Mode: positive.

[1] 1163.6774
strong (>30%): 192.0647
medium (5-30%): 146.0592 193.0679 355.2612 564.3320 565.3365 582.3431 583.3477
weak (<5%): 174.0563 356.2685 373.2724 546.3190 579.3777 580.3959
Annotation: Likely formula C34H47NO7 ([2M+H]+, ion C68H95N2O14+). This ion alone may not settle the call. It comes off at 381 s.
Peak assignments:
  355.2612 = C24H35O2+
  192.0647 = C10H10NO3+
  146.0592 = C9H8NO+

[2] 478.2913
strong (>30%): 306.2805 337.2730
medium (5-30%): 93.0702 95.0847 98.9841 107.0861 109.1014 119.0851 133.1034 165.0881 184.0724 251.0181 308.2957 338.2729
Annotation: The ion is C23H45NO7P+. It comes off at 382 s.
Peak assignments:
  337.2730 = C21H37O3+
  308.2957 = C20H38NO+
  306.2805 = C20H36NO+
  184.0724 = C5H15NO4P+
  119.0851 = C9H11+
  109.1014 = C8H13+
  107.0861 = C8H11+
  98.9841 = H4O4P+
  95.0847 = C7H11+
  93.0702 = C7H9+

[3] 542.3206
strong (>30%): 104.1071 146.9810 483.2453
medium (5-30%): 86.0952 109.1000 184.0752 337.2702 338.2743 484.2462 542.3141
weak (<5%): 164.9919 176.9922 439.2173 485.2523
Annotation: The ion is C26H50NNaO7P+. Likely class: Glycerophospholipids. It comes off at 385 s.
Peak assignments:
  483.2453 = C23H41NaO7P+ loss of C3H9N
  337.2702 = C19H38NaO3+
  184.0752 = C12H10NO+
  176.9922 = C3H7NaO5P+
  146.9810 = C2H5NaO4P+
  109.1000 = C8H13+
  104.1071 = C5H14NO+

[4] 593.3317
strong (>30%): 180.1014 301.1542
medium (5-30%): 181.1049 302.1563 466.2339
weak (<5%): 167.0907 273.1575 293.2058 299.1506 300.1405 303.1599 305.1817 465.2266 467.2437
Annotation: Likely formula C33H44N4O6 ([M+H]+, ion C33H45N4O6+). It comes off at 422 s.
Chance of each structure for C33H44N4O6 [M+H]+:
  Urobilinogen, CCC1=C(C)C(Cc2[nH]c(Cc3[nH]c(CC4NC(=O)C(C)=C4CC)c(C)c3CCC(=O)O)c(CCC(=O)O)c2C)NC1=O 0.45
  none of these 0.55
Peak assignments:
  466.2339 = C26H32N3O5+
  301.1542 = C17H21N2O3+
  180.1014 = C10H14NO2+

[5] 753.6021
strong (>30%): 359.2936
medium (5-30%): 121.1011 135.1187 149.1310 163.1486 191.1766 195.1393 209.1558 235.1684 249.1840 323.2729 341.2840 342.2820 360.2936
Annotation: The ion is C48H81O6+. It comes off at 429 s.
Peak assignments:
  359.2936 = C24H39O2+
  341.2840 = C24H37O+
  323.2729 = C24H35+
  249.1840 = C16H25O2+
  235.1684 = C15H23O2+
  163.1486 = C12H19+
  121.1011 = C9H13+

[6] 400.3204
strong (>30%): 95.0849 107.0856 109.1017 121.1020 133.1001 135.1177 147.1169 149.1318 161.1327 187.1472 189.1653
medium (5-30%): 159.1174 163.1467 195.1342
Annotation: The ion is C26H42NO2+. This ion alone may not settle the call. It comes off at 431 s.
Peak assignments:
  187.1472 = C14H19+
  161.1327 = C12H17+
  159.1174 = C12H15+
  149.1318 = C11H17+
  147.1169 = C11H15+
  135.1177 = C10H15+
  133.1001 = C10H13+
  121.1020 = C9H13+
  109.1017 = C8H13+
  107.0856 = C8H11+
  95.0849 = C7H11+

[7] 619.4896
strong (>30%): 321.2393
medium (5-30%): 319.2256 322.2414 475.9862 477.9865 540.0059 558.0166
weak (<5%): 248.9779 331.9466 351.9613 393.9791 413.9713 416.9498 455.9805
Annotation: The ion is C36H68NaO6+. It comes off at 455 s.
Peak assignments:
  321.2393 = C18H34NaO3+

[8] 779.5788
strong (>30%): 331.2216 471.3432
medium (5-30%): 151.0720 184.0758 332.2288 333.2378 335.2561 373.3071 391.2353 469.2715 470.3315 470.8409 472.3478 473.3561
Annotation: No annotation. It comes off at 476 s.

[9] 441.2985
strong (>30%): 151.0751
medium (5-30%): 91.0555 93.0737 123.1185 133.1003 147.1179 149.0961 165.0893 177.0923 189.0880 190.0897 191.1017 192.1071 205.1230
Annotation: The ion is C28H41O4+. It comes off at 477 s.
Peak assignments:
  205.1230 = C13H17O2+
  151.0751 = C9H11O2+
  149.0961 = C10H13O+
  133.1003 = C10H13+

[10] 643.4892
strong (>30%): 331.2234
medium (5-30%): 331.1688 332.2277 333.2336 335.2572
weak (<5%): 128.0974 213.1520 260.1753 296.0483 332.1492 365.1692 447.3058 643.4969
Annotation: Unassigned. It comes off at 479 s.

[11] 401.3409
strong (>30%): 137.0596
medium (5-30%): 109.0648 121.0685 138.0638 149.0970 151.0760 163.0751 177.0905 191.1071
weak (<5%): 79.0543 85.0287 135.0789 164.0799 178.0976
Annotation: The ion is C27H45O2+. It comes off at 517 s.
Chance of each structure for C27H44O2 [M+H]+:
  CC(=CCCC1(C)CCc2cc(O)cc(C)c2O1)CCCC(C)CCCC(C)C 0.30
  none of these 0.70
Peak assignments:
  191.1071 = C12H15O2+
  177.0905 = C11H13O2+
  163.0751 = C10H11O2+
  151.0760 = C9H11O2+
  137.0596 = C8H9O2+
  109.0648 = C7H9O+
  85.0287 = C4H5O2+
  79.0543 = C6H7+

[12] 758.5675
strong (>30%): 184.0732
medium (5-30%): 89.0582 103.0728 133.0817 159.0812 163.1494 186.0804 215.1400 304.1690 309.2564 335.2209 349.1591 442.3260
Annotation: [M+H]+ of PC 34:2, C42H80NO8P (rule-based lipid annotation). Sum composition; the individual chains are not resolved. It comes off at 519 s.
Peak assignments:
  442.3260 = C21H49NO6P+
  335.2209 = C20H31O4+
  304.1690 = C21H22NO+
  184.0732 = C5H15NO4P+
  159.0812 = C11H11O+

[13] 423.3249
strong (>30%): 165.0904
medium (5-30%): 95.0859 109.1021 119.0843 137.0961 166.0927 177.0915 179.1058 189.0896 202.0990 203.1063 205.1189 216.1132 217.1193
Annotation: The ion is C29H43O2+. It comes off at 590 s.
Peak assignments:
  203.1063 = C13H15O2+
  189.0896 = C12H13O2+
  179.1058 = C11H15O2+
  177.0915 = C11H13O2+
  165.0904 = C10H13O2+
  137.0961 = C9H13O+
  119.0843 = C9H11+
  95.0859 = C7H11+

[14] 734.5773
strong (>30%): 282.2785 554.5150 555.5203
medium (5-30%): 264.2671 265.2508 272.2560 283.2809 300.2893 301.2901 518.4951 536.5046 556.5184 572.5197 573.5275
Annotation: Likely formula C40H79NO10 ([M+H]+, ion C40H80NO10+). Likely class: Sphingolipids. It comes off at 591 s.
Peak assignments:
  554.5150 = C34H68NO4+
  536.5046 = C34H66NO3+
  300.2893 = C18H38NO2+
  282.2785 = C18H36NO+
  265.2508 = C18H33O+
  264.2671 = C18H34N+

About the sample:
Organism: Mus musculus
Instrument: maXis
Preparation in this study: Fecal extracts analysed by LC-MS/MS on a maXis qTOF instrument; solvent blanks were run between samples.
Material: feces
Time: before antibiotics
Method: maXis qTOF, LC-MS/MS
Treatment: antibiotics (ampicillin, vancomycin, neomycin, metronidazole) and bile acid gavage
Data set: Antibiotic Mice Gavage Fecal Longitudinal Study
